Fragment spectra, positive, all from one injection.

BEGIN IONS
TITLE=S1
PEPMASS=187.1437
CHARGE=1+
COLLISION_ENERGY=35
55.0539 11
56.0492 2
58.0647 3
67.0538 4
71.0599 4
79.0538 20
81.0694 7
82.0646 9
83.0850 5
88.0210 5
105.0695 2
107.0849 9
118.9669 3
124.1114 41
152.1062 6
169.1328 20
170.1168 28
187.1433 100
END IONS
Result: Likely formula C9H18N2O2 ([M+H]+, ion C9H19N2O2+). Observed at 277 s.
Peak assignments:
  187.1433 C9H19N2O2+ (precursor)
  170.1168 C9H16NO2+
  169.1328 C9H17N2O+
  152.1062 C9H14NO+
  124.1114 C8H14N+
  107.0849 C8H11+
  105.0695 C8H9+
  83.0850 C6H11+
  82.0646 C5H8N+
  81.0694 C6H9+
  79.0538 C6H7+
  71.0599 C3H7N2+
  67.0538 C5H7+
  58.0647 C3H8N+
  56.0492 C3H6N+
  55.0539 C4H7+
Chance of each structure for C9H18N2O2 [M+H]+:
  N=C(N)CCCCCCCC(=O)O (in silico): 0.12
  8-amino-8-imino-2-methyloctanoic acid, CC(CCCCCC(=N)N)C(=O)O: 0.08
  2-amino-8-iminononanoic acid, CC(=N)CCCCCC(N)C(=O)O: 0.06
  7-amino-2-ethyl-7-iminoheptanoic acid, CCC(CCCCC(=N)N)C(=O)O: 0.04
  6-amino-6-imino-2-propylhexanoic acid, CCCC(CCCC(=N)N)C(=O)O: 0.03
  none of these: 0.67

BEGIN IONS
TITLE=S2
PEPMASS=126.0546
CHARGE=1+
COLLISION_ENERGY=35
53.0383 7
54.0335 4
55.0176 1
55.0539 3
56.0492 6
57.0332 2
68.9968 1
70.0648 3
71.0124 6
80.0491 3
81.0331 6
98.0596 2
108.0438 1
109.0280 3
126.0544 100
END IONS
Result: Composition C6H8NO2+; not identified further. Observed at 278 s.
Peak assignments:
  126.0544 C6H8NO2+ (precursor)
  109.0280 C6H5O2+
  108.0438 C6H6NO+
  98.0596 C5H8NO+
  81.0331 C5H5O+
  80.0491 C5H6N+
  71.0124 C3H3O2+
  70.0648 C4H8N+
  68.9968 C3HO2+
  57.0332 C3H5O+
  56.0492 C3H6N+
  55.0539 C4H7+
  55.0176 C3H3O+
  54.0335 C3H4N+
  53.0383 C4H5+

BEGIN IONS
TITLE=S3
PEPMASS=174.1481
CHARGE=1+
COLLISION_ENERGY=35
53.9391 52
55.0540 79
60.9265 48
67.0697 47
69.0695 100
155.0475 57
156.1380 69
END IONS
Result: Composition C9H20NO2+; not identified further. Observed at 279 s.
Peak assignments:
  156.1380 C9H18NO+
  69.0695 C5H9+
  55.0540 C4H7+
Chance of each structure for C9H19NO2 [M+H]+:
  9-aminononanoic acid, NCCCCCCCCC(=O)O: 0.13
  Imagabalin, CCCC(C)CC(N)CC(=O)O: 0.07
  none of these: 0.80

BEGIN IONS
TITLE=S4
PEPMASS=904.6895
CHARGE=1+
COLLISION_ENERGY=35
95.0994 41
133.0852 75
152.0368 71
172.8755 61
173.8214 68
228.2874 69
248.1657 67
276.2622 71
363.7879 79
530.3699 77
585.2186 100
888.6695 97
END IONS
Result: Not annotated. Observed at 279 s.

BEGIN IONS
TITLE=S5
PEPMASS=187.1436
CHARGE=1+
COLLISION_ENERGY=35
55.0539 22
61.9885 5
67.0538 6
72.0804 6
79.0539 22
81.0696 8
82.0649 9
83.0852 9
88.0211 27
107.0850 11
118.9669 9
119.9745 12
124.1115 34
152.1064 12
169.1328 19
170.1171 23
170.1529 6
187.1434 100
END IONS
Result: Likely formula C9H18N2O2 ([M+H]+, ion C9H19N2O2+). Observed at 280 s.
Peak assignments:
  187.1434 C9H19N2O2+ (precursor)
  170.1171 C9H16NO2+
  169.1328 C9H17N2O+
  152.1064 C9H14NO+
  124.1115 C8H14N+
  107.0850 C8H11+
  83.0852 C6H11+
  82.0649 C5H8N+
  81.0696 C6H9+
  79.0539 C6H7+
  72.0804 C4H10N+
  67.0538 C5H7+
  55.0539 C4H7+
Chance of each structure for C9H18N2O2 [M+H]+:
  N=C(N)CCCCCCCC(=O)O (in silico): 0.12
  8-amino-8-imino-2-methyloctanoic acid, CC(CCCCCC(=N)N)C(=O)O: 0.08
  2-amino-8-iminononanoic acid, CC(=N)CCCCCC(N)C(=O)O: 0.06
  7-amino-2-ethyl-7-iminoheptanoic acid, CCC(CCCCC(=N)N)C(=O)O: 0.04
  6-amino-6-imino-2-propylhexanoic acid, CCCC(CCCC(=N)N)C(=O)O: 0.03
  none of these: 0.67

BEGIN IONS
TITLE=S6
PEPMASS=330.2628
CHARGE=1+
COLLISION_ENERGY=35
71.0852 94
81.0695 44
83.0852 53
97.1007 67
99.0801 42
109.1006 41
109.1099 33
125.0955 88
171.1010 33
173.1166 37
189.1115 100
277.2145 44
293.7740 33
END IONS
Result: Composition C18H36NO4+; not identified further. Observed at 280 s.
Peak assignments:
  277.2145 C18H29O2+
  189.1115 C9H17O4+
  173.1166 C9H17O3+
  171.1010 C9H15O3+
  125.0955 C8H13O+
  109.1006 C8H13+
  99.0801 C6H11O+
  97.1007 C7H13+
  83.0852 C6H11+
  81.0695 C6H9+
  71.0852 C5H11+

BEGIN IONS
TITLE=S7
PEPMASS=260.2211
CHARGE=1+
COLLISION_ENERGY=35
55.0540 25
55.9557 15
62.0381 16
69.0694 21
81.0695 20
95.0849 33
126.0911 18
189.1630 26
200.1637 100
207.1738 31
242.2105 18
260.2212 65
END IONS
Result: Composition C14H30NO3+; not identified further. Observed at 280 s.
Peak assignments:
  260.2212 C14H30NO3+ (precursor)
  242.2105 C14H28NO2+
  207.1738 C14H23O+
  200.1637 C11H22NO2+
  189.1630 C14H21+
  126.0911 C7H12NO+
  95.0849 C7H11+
  81.0695 C6H9+
  69.0694 C5H9+
  55.0540 C4H7+

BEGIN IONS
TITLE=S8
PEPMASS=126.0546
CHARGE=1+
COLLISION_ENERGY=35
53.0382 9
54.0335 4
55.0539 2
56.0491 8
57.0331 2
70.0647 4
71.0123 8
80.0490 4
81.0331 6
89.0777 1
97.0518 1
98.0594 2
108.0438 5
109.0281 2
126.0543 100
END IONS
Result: Likely formula C6H7NO2 ([M+H]+, ion C6H8NO2+). Observed at 281 s.
Peak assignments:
  126.0543 C6H8NO2+ (precursor)
  109.0281 C6H5O2+
  108.0438 C6H6NO+
  98.0594 C5H8NO+
  81.0331 C5H5O+
  80.0490 C5H6N+
  71.0123 C3H3O2+
  70.0647 C4H8N+
  57.0331 C3H5O+
  56.0491 C3H6N+
  55.0539 C4H7+
  54.0335 C3H4N+
  53.0382 C4H5+
Chance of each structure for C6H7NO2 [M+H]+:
  2-methyl-4H-1,4-oxazepin-5-one, CC1=CNC(=O)C=CO1: 0.06
  Cc1occc(=O)c1N (in silico): 0.04
  Cc1c(N)occc1=O (in silico): 0.03
  none of these: 0.87

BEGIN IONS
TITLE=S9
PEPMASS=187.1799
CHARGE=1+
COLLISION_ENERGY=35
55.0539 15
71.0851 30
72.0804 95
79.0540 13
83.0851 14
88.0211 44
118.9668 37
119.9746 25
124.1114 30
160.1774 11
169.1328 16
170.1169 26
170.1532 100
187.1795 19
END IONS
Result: Likely formula C10H22N2O ([M+H]+, ion C10H23N2O+). Observed at 281 s.
Peak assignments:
  187.1795 C10H23N2O+ (precursor)
  170.1532 C10H20NO+
  124.1114 C8H14N+
  83.0851 C6H11+
  79.0540 C6H7+
  72.0804 C4H10N+
  71.0851 C5H11+
  55.0539 C4H7+

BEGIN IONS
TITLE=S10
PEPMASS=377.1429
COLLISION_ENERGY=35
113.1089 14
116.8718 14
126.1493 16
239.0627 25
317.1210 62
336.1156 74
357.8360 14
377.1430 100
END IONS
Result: No annotation. Observed at 282 s.

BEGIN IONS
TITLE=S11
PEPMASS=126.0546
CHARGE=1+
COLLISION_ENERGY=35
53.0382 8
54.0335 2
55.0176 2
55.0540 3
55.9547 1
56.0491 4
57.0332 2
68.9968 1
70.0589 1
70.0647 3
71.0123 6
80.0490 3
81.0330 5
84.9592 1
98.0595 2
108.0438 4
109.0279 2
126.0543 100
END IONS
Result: Likely formula C6H7NO2 ([M+H]+, ion C6H8NO2+). Observed at 284 s.
Peak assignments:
  126.0543 C6H8NO2+ (precursor)
  109.0279 C6H5O2+
  108.0438 C6H6NO+
  98.0595 C5H8NO+
  81.0330 C5H5O+
  80.0490 C5H6N+
  71.0123 C3H3O2+
  70.0647 C4H8N+
  68.9968 C3HO2+
  57.0332 C3H5O+
  56.0491 C3H6N+
  55.0540 C4H7+
  55.0176 C3H3O+
  54.0335 C3H4N+
  53.0382 C4H5+
Chance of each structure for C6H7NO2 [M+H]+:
  2-methyl-4H-1,4-oxazepin-5-one, CC1=CNC(=O)C=CO1: 0.06
  Cc1occc(=O)c1N (in silico): 0.04
  Cc1c(N)occc1=O (in silico): 0.03
  none of these: 0.87

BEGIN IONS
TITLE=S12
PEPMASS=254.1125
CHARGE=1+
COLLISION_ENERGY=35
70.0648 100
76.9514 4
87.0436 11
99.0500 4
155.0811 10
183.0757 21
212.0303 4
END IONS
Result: Composition C11H16N3O4+; not identified further. Likely class: Carboxylic acids and derivatives. Observed at 285 s.
Peak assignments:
  183.0757 C8H11N2O3+
  155.0811 C7H11N2O2+
  87.0436 C4H7O2+
  70.0648 C4H8N+

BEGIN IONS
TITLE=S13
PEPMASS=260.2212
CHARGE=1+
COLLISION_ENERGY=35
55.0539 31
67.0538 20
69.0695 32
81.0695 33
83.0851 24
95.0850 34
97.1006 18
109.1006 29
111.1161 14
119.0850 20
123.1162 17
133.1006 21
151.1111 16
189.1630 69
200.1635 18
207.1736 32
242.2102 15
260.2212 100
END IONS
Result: Composition C14H30NO3+; not identified further. Observed at 287 s.
Peak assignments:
  260.2212 C14H30NO3+ (precursor)
  242.2102 C14H28NO2+
  207.1736 C14H23O+
  200.1635 C11H22NO2+
  189.1630 C14H21+
  133.1006 C10H13+
  123.1162 C9H15+
  119.0850 C9H11+
  111.1161 C8H15+
  109.1006 C8H13+
  97.1006 C7H13+
  95.0850 C7H11+
  83.0851 C6H11+
  81.0695 C6H9+
  69.0695 C5H9+
  67.0538 C5H7+
  55.0539 C4H7+

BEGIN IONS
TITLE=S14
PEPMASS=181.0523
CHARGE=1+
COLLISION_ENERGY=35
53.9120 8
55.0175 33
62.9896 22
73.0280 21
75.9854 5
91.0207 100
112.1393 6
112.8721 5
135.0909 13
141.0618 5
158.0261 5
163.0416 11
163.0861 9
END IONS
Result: Likely formula C6H12O4S ([M+H]+, ion C6H13O4S+). Observed at 287 s.
Peak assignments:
  163.0416 C6H11O3S+
  91.0207 C3H7OS+
  73.0280 C3H5O2+
  62.9896 CH3OS+
  55.0175 C3H3O+
Chance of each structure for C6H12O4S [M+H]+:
  3-propylsulfonylpropanoic acid, CCCS(=O)(=O)CCC(=O)O: 0.24
  O=C(O)CCS(=O)CCCO (in silico): 0.03
  none of these: 0.73

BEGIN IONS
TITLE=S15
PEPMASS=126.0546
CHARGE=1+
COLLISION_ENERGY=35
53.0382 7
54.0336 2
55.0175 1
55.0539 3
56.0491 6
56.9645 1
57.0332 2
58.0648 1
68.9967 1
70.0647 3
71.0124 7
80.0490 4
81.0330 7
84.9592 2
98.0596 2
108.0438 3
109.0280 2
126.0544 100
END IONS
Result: Likely formula C6H7NO2 ([M+H]+, ion C6H8NO2+). Observed at 287 s.
Peak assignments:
  126.0544 C6H8NO2+ (precursor)
  109.0280 C6H5O2+
  108.0438 C6H6NO+
  98.0596 C5H8NO+
  81.0330 C5H5O+
  80.0490 C5H6N+
  71.0124 C3H3O2+
  70.0647 C4H8N+
  68.9967 C3HO2+
  57.0332 C3H5O+
  56.0491 C3H6N+
  55.0539 C4H7+
  55.0175 C3H3O+
  54.0336 C3H4N+
  53.0382 C4H5+
Chance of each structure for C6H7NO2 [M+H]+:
  2-methyl-4H-1,4-oxazepin-5-one, CC1=CNC(=O)C=CO1: 0.06
  Cc1occc(=O)c1N (in silico): 0.04
  Cc1c(N)occc1=O (in silico): 0.03
  none of these: 0.87

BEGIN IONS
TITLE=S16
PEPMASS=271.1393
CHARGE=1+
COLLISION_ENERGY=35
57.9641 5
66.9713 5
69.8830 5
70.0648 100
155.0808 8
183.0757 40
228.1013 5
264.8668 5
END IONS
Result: Likely formula C11H18N4O4 ([M+H]+, ion C11H19N4O4+). Likely class: Carboxylic acids and derivatives. Observed at 288 s.
Peak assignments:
  183.0757 C8H11N2O3+
  155.0808 C7H11N2O2+
  70.0648 C4H8N+
Chance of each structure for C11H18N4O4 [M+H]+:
  CC(NC(=O)C1CCCN1C(=O)CNC=O)C(N)=O (in silico): 0.11
  CC(NC(=O)CNC(=O)C1CCCN1C=O)C(N)=O (in silico): 0.08
  none of these: 0.81

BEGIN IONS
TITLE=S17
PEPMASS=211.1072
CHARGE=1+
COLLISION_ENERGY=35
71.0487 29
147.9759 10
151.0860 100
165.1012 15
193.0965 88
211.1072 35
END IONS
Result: Composition C10H15N2O3+; not identified further. Observed at 289 s.
Peak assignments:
  211.1072 C10H15N2O3+ (precursor)
  193.0965 C10H13N2O2+
  165.1012 C9H13N2O+
  151.0860 C8H11N2O+
  71.0487 C4H7O+

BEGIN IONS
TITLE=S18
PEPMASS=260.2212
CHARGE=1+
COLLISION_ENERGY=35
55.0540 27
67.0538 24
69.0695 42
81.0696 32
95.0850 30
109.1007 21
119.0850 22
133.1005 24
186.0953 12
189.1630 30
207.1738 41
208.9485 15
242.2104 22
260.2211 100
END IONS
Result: Composition C14H30NO3+; not identified further. Observed at 289 s.
Peak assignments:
  260.2211 C14H30NO3+ (precursor)
  242.2104 C14H28NO2+
  207.1738 C14H23O+
  189.1630 C14H21+
  133.1005 C10H13+
  119.0850 C9H11+
  109.1007 C8H13+
  95.0850 C7H11+
  81.0696 C6H9+
  69.0695 C5H9+
  67.0538 C5H7+
  55.0540 C4H7+

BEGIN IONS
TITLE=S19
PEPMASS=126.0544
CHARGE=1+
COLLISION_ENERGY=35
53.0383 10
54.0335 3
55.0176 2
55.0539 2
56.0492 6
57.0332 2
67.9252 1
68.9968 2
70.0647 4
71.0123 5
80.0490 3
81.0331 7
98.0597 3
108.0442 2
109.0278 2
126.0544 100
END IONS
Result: Likely formula C6H7NO2 ([M+H]+, ion C6H8NO2+). Observed at 290 s.
Peak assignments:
  126.0544 C6H8NO2+ (precursor)
  109.0278 C6H5O2+
  108.0442 C6H6NO+
  98.0597 C5H8NO+
  81.0331 C5H5O+
  80.0490 C5H6N+
  71.0123 C3H3O2+
  70.0647 C4H8N+
  68.9968 C3HO2+
  57.0332 C3H5O+
  56.0492 C3H6N+
  55.0539 C4H7+
  55.0176 C3H3O+
  54.0335 C3H4N+
  53.0383 C4H5+
Chance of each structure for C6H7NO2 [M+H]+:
  2-methyl-4H-1,4-oxazepin-5-one, CC1=CNC(=O)C=CO1: 0.06
  Cc1occc(=O)c1N (in silico): 0.04
  Cc1c(N)occc1=O (in silico): 0.03
  none of these: 0.87

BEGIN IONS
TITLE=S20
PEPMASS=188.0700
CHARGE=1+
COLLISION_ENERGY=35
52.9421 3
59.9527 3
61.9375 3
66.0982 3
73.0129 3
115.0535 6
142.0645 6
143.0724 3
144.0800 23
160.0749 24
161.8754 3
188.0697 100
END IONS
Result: Composition C11H10NO2+; not identified further. Likely class: Quinolines and derivatives. Observed at 291 s.
Peak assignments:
  188.0697 C11H10NO2+ (precursor)
  160.0749 C10H10NO+
  144.0800 C10H10N+
  143.0724 C10H9N+•
  142.0645 C10H8N+
  115.0535 C9H7+

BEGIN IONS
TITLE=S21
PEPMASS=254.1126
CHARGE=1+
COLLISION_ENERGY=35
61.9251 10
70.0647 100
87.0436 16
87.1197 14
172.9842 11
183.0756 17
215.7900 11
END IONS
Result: Composition C11H16N3O4+; not identified further. Likely class: Carboxylic acids and derivatives. Observed at 291 s.
Peak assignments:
  183.0756 C8H11N2O3+
  87.0436 C4H7O2+
  70.0647 C4H8N+

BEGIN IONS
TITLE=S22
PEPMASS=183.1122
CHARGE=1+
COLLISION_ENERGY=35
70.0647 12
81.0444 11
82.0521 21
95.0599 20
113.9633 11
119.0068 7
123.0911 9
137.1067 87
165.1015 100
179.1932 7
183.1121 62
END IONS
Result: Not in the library, but it fragments like 3-(1H-imidazol-4-yl)-2-methylpropanoic acid (CC(Cc1cnc[nH]1)C(=O)O) offset by +28.0313 = +C2H4. (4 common, 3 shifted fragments) Ion C9H15N2O2+, neutral C9H14N2O2. Treat the relationship as a lead only. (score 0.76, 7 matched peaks). Observed at 292 s.
Peak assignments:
  183.1121 C9H15N2O2+ (precursor)
  165.1015 C9H13N2O+
  137.1067 C8H13N2+
  123.0911 C7H11N2+
  95.0599 C5H7N2+
  81.0444 C4H5N2+
  70.0647 C4H8N+

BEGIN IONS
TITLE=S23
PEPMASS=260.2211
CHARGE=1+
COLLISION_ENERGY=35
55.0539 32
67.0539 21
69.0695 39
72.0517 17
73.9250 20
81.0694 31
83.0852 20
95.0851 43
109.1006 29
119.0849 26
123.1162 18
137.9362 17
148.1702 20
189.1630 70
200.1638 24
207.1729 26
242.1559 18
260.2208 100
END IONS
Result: Composition C14H30NO3+; not identified further. Observed at 293 s.
Peak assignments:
  260.2208 C14H30NO3+ (precursor)
  207.1729 C14H23O+
  200.1638 C11H22NO2+
  189.1630 C14H21+
  123.1162 C9H15+
  119.0849 C9H11+
  109.1006 C8H13+
  95.0851 C7H11+
  83.0852 C6H11+
  81.0694 C6H9+
  69.0695 C5H9+
  67.0539 C5H7+
  55.0539 C4H7+

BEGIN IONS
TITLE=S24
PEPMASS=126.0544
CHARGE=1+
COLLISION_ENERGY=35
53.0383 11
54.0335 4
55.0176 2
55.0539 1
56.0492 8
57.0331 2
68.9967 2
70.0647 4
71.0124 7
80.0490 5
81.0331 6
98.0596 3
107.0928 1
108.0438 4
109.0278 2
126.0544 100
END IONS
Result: Likely formula C6H7NO2 ([M+H]+, ion C6H8NO2+). Observed at 293 s.
Peak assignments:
  126.0544 C6H8NO2+ (precursor)
  109.0278 C6H5O2+
  108.0438 C6H6NO+
  98.0596 C5H8NO+
  81.0331 C5H5O+
  80.0490 C5H6N+
  71.0124 C3H3O2+
  70.0647 C4H8N+
  68.9967 C3HO2+
  57.0331 C3H5O+
  56.0492 C3H6N+
  55.0539 C4H7+
  55.0176 C3H3O+
  54.0335 C3H4N+
  53.0383 C4H5+
Chance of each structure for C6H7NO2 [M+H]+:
  2-methyl-4H-1,4-oxazepin-5-one, CC1=CNC(=O)C=CO1: 0.06
  Cc1occc(=O)c1N (in silico): 0.04
  Cc1c(N)occc1=O (in silico): 0.03
  none of these: 0.87

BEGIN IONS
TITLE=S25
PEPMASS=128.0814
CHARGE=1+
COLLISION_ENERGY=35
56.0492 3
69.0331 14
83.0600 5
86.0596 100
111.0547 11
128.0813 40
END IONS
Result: Composition C5H10N3O+; not identified further. Observed at 296 s.
Peak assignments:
  128.0813 C5H10N3O+ (precursor)
  111.0547 C5H7N2O+
  86.0596 C4H8NO+
  83.0600 C4H7N2+
  69.0331 C4H5O+
Chance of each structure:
  4-guanidinobutanoic acid, NC(N)=NCCCC(=O)O as [M+H-H2O]+: 0.07
  NC1=NCCCC(=O)N1 as [M+H]+ (in silico): 0.04
  none of these: 0.89

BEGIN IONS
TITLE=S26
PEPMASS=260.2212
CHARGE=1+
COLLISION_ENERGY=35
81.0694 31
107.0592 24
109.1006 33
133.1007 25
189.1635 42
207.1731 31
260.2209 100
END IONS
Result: Composition C14H30NO3+; not identified further. Observed at 296 s.
Peak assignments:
  260.2209 C14H30NO3+ (precursor)
  207.1731 C14H23O+
  189.1635 C14H21+
  133.1007 C10H13+
  109.1006 C8H13+
  81.0694 C6H9+

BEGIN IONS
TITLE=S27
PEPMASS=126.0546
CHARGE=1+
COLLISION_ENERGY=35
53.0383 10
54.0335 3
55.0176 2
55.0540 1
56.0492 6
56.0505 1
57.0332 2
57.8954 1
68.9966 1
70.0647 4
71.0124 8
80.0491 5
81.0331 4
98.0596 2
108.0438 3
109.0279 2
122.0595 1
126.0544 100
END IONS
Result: Composition C6H8NO2+; not identified further. Observed at 296 s.
Peak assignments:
  126.0544 C6H8NO2+ (precursor)
  109.0279 C6H5O2+
  108.0438 C6H6NO+
  98.0596 C5H8NO+
  81.0331 C5H5O+
  80.0491 C5H6N+
  71.0124 C3H3O2+
  70.0647 C4H8N+
  68.9966 C3HO2+
  57.0332 C3H5O+
  56.0492 C3H6N+
  55.0540 C4H7+
  55.0176 C3H3O+
  54.0335 C3H4N+
  53.0383 C4H5+

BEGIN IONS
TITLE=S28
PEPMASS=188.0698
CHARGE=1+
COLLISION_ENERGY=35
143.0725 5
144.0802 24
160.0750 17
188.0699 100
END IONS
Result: Composition C11H10NO2+; not identified further. Likely class: Quinolines and derivatives. Observed at 297 s.
Peak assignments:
  188.0699 C11H10NO2+ (precursor)
  160.0750 C10H10NO+
  144.0802 C10H10N+
  143.0725 C10H9N+•

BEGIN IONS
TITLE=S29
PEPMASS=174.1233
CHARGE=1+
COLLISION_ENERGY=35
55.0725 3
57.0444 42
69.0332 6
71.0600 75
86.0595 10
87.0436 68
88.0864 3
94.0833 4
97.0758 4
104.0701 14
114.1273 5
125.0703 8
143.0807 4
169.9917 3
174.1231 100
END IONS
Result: Likely formula C7H15N3O2 ([M+H]+, ion C7H16N3O2+). Likely class: Carboxylic acids and derivatives. Observed at 298 s.
Peak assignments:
  174.1231 C7H16N3O2+ (precursor)
  143.0807 C6H11N2O2+
  125.0703 C6H9N2O+
  104.0701 C4H10NO2+
  97.0758 C5H9N2+
  88.0864 C3H10N3+
  87.0436 C4H7O2+
  86.0595 C4H8NO+
  71.0600 C3H7N2+
  69.0332 C4H5O+
  57.0444 C2H5N2+
Chance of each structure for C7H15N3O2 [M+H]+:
  CN=C(NC)NCCCC(=O)O (in silico): 0.21
  none of these: 0.79

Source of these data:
Species: Homo sapiens
Acquired on: Obitrap ID-X Tribrid
Sample: decomposition stage: Skeletonised; method: HILIC, positive ESI, metabolomics; time: 872 days post-mortem; clinical group: deceased body donor; material: tibial bone
Data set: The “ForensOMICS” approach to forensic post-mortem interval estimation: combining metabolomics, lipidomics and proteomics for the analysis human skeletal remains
